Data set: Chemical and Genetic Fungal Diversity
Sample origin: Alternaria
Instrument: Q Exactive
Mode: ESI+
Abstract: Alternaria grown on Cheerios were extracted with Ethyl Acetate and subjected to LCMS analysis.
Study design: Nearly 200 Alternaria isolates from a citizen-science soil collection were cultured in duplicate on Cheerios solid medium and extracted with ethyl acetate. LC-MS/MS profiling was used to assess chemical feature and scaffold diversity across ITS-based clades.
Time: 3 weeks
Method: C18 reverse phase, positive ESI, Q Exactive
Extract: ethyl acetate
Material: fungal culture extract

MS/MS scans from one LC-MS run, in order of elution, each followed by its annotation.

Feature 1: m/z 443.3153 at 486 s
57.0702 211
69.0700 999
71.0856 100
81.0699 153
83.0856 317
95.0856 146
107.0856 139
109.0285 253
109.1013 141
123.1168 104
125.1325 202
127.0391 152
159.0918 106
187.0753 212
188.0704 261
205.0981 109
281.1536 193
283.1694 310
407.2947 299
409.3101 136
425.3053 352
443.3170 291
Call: The ion is C28H43O4+.
Annotated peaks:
  57.0702 C4H9+
  69.0700 C5H9+
  71.0856 C5H11+
  81.0699 C6H9+
  83.0856 C6H11+
  95.0856 C7H11+
  107.0856 C8H11+
  109.0285 C6H5O2+
  109.1013 C8H13+
  123.1168 C9H15+
  125.1325 C9H17+
  127.0391 C6H7O3+
  187.0753 C12H11O2+
  283.1694 C19H23O2+ (C9H20O2 lost)
  407.2947 C28H39O2+ (2 H2O lost)
  425.3053 C28H41O3+ (H2O lost)
  443.3170 C28H43O4+ (precursor)

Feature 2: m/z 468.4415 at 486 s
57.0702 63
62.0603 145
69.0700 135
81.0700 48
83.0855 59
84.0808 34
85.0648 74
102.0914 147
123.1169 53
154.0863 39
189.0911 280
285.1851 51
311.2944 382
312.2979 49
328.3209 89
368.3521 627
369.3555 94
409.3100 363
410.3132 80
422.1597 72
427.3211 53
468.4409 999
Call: Likely formula C29H57NO3 ([M+H]+, ion C29H58NO3+).
Annotated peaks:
  57.0702 C4H9+
  62.0603 C2H8NO+
  69.0700 C5H9+
  81.0700 C6H9+
  83.0855 C6H11+
  84.0808 C5H10N+
  85.0648 C5H9O+
  102.0914 C5H12NO+
  123.1169 C9H15+
  154.0863 C8H12NO2+
  311.2944 C20H39O2+ (C9H19NO lost)
  328.3209 C20H42NO2+ (C9H16O lost)
  368.3521 C23H46NO2+ (C6H12O lost)
  468.4409 C29H58NO3+ (precursor)
Candidates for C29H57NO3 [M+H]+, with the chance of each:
  CCCCCCCCCCCCCCCCCC(=O)OCCN1C(C)(C)CC(O)CC1(C)C, p=49%
  not listed, p=51%

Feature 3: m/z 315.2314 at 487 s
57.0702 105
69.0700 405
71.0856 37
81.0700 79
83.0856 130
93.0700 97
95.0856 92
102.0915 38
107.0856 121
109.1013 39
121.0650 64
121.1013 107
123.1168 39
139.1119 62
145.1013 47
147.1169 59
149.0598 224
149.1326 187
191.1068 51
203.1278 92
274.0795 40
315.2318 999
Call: The ion is C21H31O2+.
Annotated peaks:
  57.0702 C4H9+
  69.0700 C5H9+
  71.0856 C5H11+
  81.0700 C6H9+
  83.0856 C6H11+
  93.0700 C7H9+
  95.0856 C7H11+
  107.0856 C8H11+
  109.1013 C8H13+
  121.0650 C8H9O+ (C13H22O lost)
  121.1013 C9H13+ (C12H18O2 lost)
  123.1168 C9H15+ (C12H16O2 lost)
  139.1119 C9H15O+ (C12H16O lost)
  145.1013 C11H13+ (C10H18O2 lost)
  147.1169 C11H15+ (C10H16O2 lost)
  149.0598 C9H9O2+ (C12H22 lost)
  149.1326 C11H17+ (C10H14O2 lost)
  191.1068 C12H15O2+ (C9H16 lost)
  315.2318 C21H31O2+ (precursor)

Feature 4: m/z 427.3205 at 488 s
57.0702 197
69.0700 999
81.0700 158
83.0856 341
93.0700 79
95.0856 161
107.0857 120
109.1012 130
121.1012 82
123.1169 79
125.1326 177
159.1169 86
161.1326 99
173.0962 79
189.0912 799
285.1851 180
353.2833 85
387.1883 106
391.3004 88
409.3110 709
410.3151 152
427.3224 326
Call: The ion is C28H43O3+. Likely class: Steroids and steroid derivatives.
Annotated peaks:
  57.0702 C4H9+
  69.0700 C5H9+
  81.0700 C6H9+
  83.0856 C6H11+
  93.0700 C7H9+
  95.0856 C7H11+
  107.0857 C8H11+
  109.1012 C8H13+
  121.1012 C9H13+
  123.1169 C9H15+
  125.1326 C9H17+
  159.1169 C12H15+
  161.1326 C12H17+
  173.0962 C12H13O+
  189.0912 C12H13O2+
  285.1851 C19H25O2+ (C9H18O lost)
  353.2833 C25H37O+ (C3H6O2 lost)
  391.3004 C28H39O+ (2 H2O lost)
  409.3110 C28H41O2+ (H2O lost)
  427.3224 C28H43O3+ (precursor)

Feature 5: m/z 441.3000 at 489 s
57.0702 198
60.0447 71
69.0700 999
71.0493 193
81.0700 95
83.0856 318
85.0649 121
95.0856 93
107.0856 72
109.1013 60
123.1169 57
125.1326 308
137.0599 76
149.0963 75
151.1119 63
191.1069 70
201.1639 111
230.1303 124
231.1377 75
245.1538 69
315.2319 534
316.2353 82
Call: The ion is C28H41O4+.
Annotated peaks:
  57.0702 C4H9+
  69.0700 C5H9+
  71.0493 C4H7O+
  81.0700 C6H9+
  83.0856 C6H11+
  85.0649 C5H9O+
  95.0856 C7H11+
  107.0856 C8H11+
  109.1013 C8H13+
  123.1169 C9H15+
  125.1326 C9H17+
  137.0599 C8H9O2+
  149.0963 C10H13O+
  151.1119 C10H15O+
  191.1069 C12H15O2+
  201.1639 C15H21+
  230.1303 C15H18O2+•
  231.1377 C15H19O2+
  245.1538 C16H21O2+ (C12H20O2 lost)
  315.2319 C21H31O2+ (C7H10O2 lost)

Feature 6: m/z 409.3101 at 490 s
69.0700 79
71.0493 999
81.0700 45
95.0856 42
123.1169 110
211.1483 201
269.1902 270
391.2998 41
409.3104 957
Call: The ion is C28H41O2+. Likely class: Steroids and steroid derivatives.
Annotated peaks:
  69.0700 C5H9+
  71.0493 C4H7O+
  81.0700 C6H9+
  95.0856 C7H11+
  123.1169 C9H15+
  211.1483 C16H19+ (C12H22O2 lost)
  269.1902 C19H25O+ (C9H16O lost)
  391.2998 C28H39O+ (H2O lost)
  409.3104 C28H41O2+ (precursor)

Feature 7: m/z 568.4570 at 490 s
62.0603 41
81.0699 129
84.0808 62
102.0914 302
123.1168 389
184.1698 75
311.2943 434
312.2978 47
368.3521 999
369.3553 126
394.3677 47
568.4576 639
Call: Likely formula C33H61NO6 ([M+H]+, ion C33H62NO6+). Likely class: Fatty Acyls.
Annotated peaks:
  62.0603 C2H8NO+
  81.0699 C6H9+
  84.0808 C5H10N+
  102.0914 C5H12NO+
  123.1168 C9H15+
  184.1698 C11H22NO+
  311.2943 C20H39O2+
  368.3521 C23H46NO2+
  394.3677 C25H48NO2+ (C8H14O4 lost)
  568.4576 C33H62NO6+ (precursor)
Candidates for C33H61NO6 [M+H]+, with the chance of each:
  CCCCCCCCCCCCCCCCCC(=O)OCCN1C(C)(C)CC(OC(=O)CCC(=O)O)CC1(C)C (in silico), p=22%
  not listed, p=78%

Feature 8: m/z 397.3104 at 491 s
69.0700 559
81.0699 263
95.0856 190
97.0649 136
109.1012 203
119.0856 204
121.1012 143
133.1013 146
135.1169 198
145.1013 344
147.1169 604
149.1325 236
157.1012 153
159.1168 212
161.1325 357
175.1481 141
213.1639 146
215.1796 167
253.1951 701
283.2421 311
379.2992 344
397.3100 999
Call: The ion is C27H41O2+.
Annotated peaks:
  69.0700 C5H9+
  81.0699 C6H9+
  95.0856 C7H11+
  97.0649 C6H9O+
  109.1012 C8H13+
  119.0856 C9H11+
  121.1012 C9H13+
  133.1013 C10H13+
  135.1169 C10H15+
  145.1013 C11H13+
  147.1169 C11H15+
  149.1325 C11H17+
  157.1012 C12H13+
  159.1168 C12H15+
  161.1325 C12H17+
  175.1481 C13H19+
  213.1639 C16H21+ (C11H20O2 lost)
  215.1796 C16H23+ (C11H18O2 lost)
  253.1951 C19H25+ (C8H16O2 lost)
  283.2421 C21H31+ (C6H10O2 lost)
  379.2992 C27H39O+ (H2O lost)
  397.3100 C27H41O2+ (precursor)

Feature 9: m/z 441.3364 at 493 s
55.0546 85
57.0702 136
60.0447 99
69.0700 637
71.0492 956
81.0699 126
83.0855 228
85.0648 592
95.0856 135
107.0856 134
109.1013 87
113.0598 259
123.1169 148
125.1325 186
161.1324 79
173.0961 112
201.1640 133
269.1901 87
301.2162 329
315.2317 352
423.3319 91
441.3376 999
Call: The ion is C29H45O3+.
Annotated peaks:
  55.0546 C4H7+
  57.0702 C4H9+
  69.0700 C5H9+
  71.0492 C4H7O+
  81.0699 C6H9+
  83.0855 C6H11+
  85.0648 C5H9O+
  95.0856 C7H11+
  107.0856 C8H11+
  109.1013 C8H13+
  113.0598 C6H9O2+
  123.1169 C9H15+
  125.1325 C9H17+
  161.1324 C12H17+
  173.0961 C12H13O+
  201.1640 C15H21+
  269.1901 C19H25O+ (C10H20O2 lost)
  301.2162 C20H29O2+ (C9H16O lost)
  315.2317 C21H31O2+ (C8H14O lost)
  441.3376 C29H45O3+ (precursor)

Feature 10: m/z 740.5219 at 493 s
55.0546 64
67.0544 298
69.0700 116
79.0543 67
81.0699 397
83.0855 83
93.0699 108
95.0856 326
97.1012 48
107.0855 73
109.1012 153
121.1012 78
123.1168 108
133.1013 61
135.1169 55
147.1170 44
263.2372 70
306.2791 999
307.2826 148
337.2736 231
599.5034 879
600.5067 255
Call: Fragments are those of a phosphatidylethanolamine. Mass fits PE 36:4, C41H74NO8P, as [M+H]+.
Annotated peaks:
  55.0546 C4H7+
  67.0544 C5H7+
  69.0700 C5H9+
  79.0543 C6H7+
  81.0699 C6H9+
  83.0855 C6H11+
  93.0699 C7H9+
  95.0856 C7H11+
  97.1012 C7H13+
  107.0855 C8H11+
  109.1012 C8H13+
  121.1012 C9H13+
  123.1168 C9H15+
  133.1013 C10H13+
  135.1169 C10H15+
  147.1170 C11H15+
  263.2372 C18H31O+
  306.2791 C20H36NO+
  337.2736 C21H37O3+
  599.5034 C39H67O4+ (C2H8NO4P lost)

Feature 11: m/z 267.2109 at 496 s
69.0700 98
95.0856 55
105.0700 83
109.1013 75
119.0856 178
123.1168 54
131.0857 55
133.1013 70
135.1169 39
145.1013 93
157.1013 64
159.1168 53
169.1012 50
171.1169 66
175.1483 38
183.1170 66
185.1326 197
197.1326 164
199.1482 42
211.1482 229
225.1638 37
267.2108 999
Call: The ion is C20H27+.
Annotated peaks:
  69.0700 C5H9+ (C15H18 lost)
  95.0856 C7H11+ (C13H16 lost)
  105.0700 C8H9+ (C12H18 lost)
  109.1013 C8H13+ (C12H14 lost)
  119.0856 C9H11+ (C11H16 lost)
  123.1168 C9H15+ (C11H12 lost)
  131.0857 C10H11+ (C10H16 lost)
  133.1013 C10H13+ (C10H14 lost)
  135.1169 C10H15+ (C10H12 lost)
  145.1013 C11H13+ (C9H14 lost)
  157.1013 C12H13+ (C8H14 lost)
  159.1168 C12H15+ (C8H12 lost)
  169.1012 C13H13+ (C7H14 lost)
  171.1169 C13H15+ (C7H12 lost)
  175.1483 C13H19+ (C7H8 lost)
  183.1170 C14H15+ (C6H12 lost)
  185.1326 C14H17+ (C6H10 lost)
  197.1326 C15H17+ (C5H10 lost)
  199.1482 C15H19+ (C5H8 lost)
  211.1482 C16H19+ (C4H8 lost)
  225.1638 C17H21+ (C3H6 lost)
  267.2108 C20H27+ (precursor)

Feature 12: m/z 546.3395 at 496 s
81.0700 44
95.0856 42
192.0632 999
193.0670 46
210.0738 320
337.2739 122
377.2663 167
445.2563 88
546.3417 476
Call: Likely formula C29H49NO7 ([M+Na]+, ion C29H49NNaO7+).
Annotated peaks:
  81.0700 C6H9+
  95.0856 C7H11+
  192.0632 C8H11NNaO3+
  210.0738 C8H13NNaO4+
  337.2739 C21H37O3+
  377.2663 C21H38NaO4+ (C8H11NO3 lost)
  445.2563 C24H38NaO6+ (C5H11NO lost)
  546.3417 C29H49NNaO7+ (precursor)

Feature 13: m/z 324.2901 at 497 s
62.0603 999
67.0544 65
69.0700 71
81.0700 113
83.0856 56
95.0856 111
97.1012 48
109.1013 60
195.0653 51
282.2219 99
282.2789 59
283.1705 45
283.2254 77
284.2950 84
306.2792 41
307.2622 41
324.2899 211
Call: Level 3: NAE 18:2 | C20H37NO2 | [M+H]+. Double-bond position and branching are not determined.
Annotated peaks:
  62.0603 C2H8NO+
  67.0544 C5H7+
  69.0700 C5H9+
  81.0700 C6H9+
  83.0856 C6H11+
  95.0856 C7H11+
  97.1012 C7H13+
  109.1013 C8H13+
  282.2789 C18H36NO+ (C2H2O lost)
  306.2792 C20H36NO+ (H2O lost)
  307.2622 C20H35O2+ (NH3 lost)
  324.2899 C20H38NO2+ (precursor)

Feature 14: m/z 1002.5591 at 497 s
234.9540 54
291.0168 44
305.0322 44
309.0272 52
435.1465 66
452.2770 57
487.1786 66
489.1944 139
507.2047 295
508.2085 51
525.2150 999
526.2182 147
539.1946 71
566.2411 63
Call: Not annotated.

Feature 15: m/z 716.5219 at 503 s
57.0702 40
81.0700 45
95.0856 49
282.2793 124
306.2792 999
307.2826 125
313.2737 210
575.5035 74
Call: Lipid PE 34:2 (C39H74NO8P, [M+H]+); chains and positions are not fixed.
Annotated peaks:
  57.0702 C4H9+
  81.0700 C6H9+
  95.0856 C7H11+
  282.2793 C18H36NO+
  306.2792 C20H36NO+
  313.2737 C19H37O3+
  575.5035 C37H67O4+ (C2H8NO4P lost)

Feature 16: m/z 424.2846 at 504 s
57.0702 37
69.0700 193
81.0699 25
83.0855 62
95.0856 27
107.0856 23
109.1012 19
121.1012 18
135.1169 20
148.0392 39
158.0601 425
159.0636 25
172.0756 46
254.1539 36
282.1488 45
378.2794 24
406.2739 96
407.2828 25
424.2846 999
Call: The ion is C27H38NO3+.
Annotated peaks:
  57.0702 C4H9+
  69.0700 C5H9+
  81.0699 C6H9+
  83.0855 C6H11+
  95.0856 C7H11+
  107.0856 C8H11+
  109.1012 C8H13+
  121.1012 C9H13+
  135.1169 C10H15+
  148.0392 C8H6NO2+
  158.0601 C10H8NO+
  172.0756 C11H10NO+
  254.1539 C17H20NO+ (C10H18O2 lost)
  282.1488 C18H20NO2+ (C9H18O lost)
  378.2794 C26H36NO+ (CH2O2 lost)
  406.2739 C27H36NO2+ (H2O lost)
  424.2846 C27H38NO3+ (precursor)

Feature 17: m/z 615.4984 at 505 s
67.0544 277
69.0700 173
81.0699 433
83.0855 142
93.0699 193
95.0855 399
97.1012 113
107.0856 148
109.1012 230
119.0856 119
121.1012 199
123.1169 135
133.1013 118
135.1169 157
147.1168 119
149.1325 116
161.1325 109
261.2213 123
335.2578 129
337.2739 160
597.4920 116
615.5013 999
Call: Likely formula C39H66O5 ([M+H]+, ion C39H67O5+). Likely class: Glycerolipids.
Annotated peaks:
  67.0544 C5H7+
  69.0700 C5H9+
  81.0699 C6H9+
  83.0855 C6H11+
  93.0699 C7H9+
  95.0855 C7H11+
  97.1012 C7H13+
  107.0856 C8H11+
  109.1012 C8H13+
  119.0856 C9H11+
  121.1012 C9H13+
  123.1169 C9H15+
  133.1013 C10H13+
  135.1169 C10H15+
  147.1168 C11H15+
  149.1325 C11H17+
  161.1325 C12H17+
  261.2213 C18H29O+
  335.2578 C21H35O3+
  337.2739 C21H37O3+
  615.5013 C39H67O5+ (precursor)

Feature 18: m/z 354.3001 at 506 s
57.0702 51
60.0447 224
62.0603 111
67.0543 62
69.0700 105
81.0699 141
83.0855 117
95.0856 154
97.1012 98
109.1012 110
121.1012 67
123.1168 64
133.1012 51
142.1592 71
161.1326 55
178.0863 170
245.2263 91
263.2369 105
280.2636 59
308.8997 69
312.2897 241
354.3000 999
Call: The ion is C21H40NO3+. Likely class: Fatty Acyls.
Annotated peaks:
  57.0702 C4H9+
  60.0447 C2H6NO+
  62.0603 C2H8NO+
  67.0543 C5H7+
  69.0700 C5H9+
  81.0699 C6H9+
  83.0855 C6H11+
  95.0856 C7H11+
  97.1012 C7H13+
  109.1012 C8H13+
  121.1012 C9H13+
  123.1168 C9H15+
  133.1012 C10H13+
  142.1592 C9H20N+
  161.1326 C12H17+ (C9H23NO3 lost)
  245.2263 C18H29+ (C3H11NO3 lost)
  263.2369 C18H31O+ (C3H9NO2 lost)
  280.2636 C18H34NO+ (C3H6O2 lost)
  312.2897 C19H38NO2+ (C2H2O lost)
  354.3000 C21H40NO3+ (precursor)

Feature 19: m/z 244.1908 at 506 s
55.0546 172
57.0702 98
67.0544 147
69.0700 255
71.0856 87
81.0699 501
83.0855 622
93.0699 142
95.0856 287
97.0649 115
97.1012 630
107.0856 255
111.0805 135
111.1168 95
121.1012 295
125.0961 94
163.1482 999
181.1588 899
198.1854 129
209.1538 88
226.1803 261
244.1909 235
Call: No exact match. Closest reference: Brassylic acid, O=C(O)CCCCCCCCCCCC(=O)O ([M+H]+ 245.1747), shifted by -0.9840 (+HN -O). That gives C13H25NO3 ([M+H]+). Likely change: O replaced by NH (such as acid to amide). The link is tentative.
Annotated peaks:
  55.0546 C4H7+ (C9H19NO3 lost)
  57.0702 C4H9+ (C9H17NO3 lost)
  67.0544 C5H7+ (C8H19NO3 lost)
  69.0700 C5H9+ (C8H17NO3 lost)
  71.0856 C5H11+ (C8H15NO3 lost)
  81.0699 C6H9+ (C7H17NO3 lost)
  83.0855 C6H11+ (C7H15NO3 lost)
  93.0699 C7H9+ (C6H17NO3 lost)
  95.0856 C7H11+ (C6H15NO3 lost)
  97.0649 C6H9O+ (C7H17NO2 lost)
  97.1012 C7H13+ (C6H13NO3 lost)
  107.0856 C8H11+ (C5H15NO3 lost)
  111.0805 C7H11O+ (C6H15NO2 lost)
  121.1012 C9H13+ (C4H13NO3 lost)
  125.0961 C8H13O+ (C5H13NO2 lost)
  163.1482 C12H19+ (CH7NO3 lost)
  181.1588 C12H21O+ (CH5NO2 lost)
  198.1854 C12H24NO+ (CH2O2 lost)
  209.1538 C13H21O2+ (H2O + NH3 lost)
  226.1803 C13H24NO2+ (H2O lost)
  244.1909 C13H26NO3+ (precursor)

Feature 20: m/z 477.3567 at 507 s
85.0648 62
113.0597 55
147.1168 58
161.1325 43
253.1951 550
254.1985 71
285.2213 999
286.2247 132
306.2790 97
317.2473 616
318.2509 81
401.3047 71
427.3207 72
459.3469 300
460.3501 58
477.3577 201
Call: The ion is C29H49O5+.
Annotated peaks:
  85.0648 C5H9O+
  113.0597 C6H9O2+
  147.1168 C11H15+
  161.1325 C12H17+
  253.1951 C19H25+
  285.2213 C20H29O+ (C9H20O4 lost)
  317.2473 C21H33O2+ (C8H16O3 lost)
  401.3047 C26H41O3+ (C3H8O2 lost)
  427.3207 C28H43O3+ (CH6O2 lost)
  459.3469 C29H47O4+ (H2O lost)
  477.3577 C29H49O5+ (precursor)
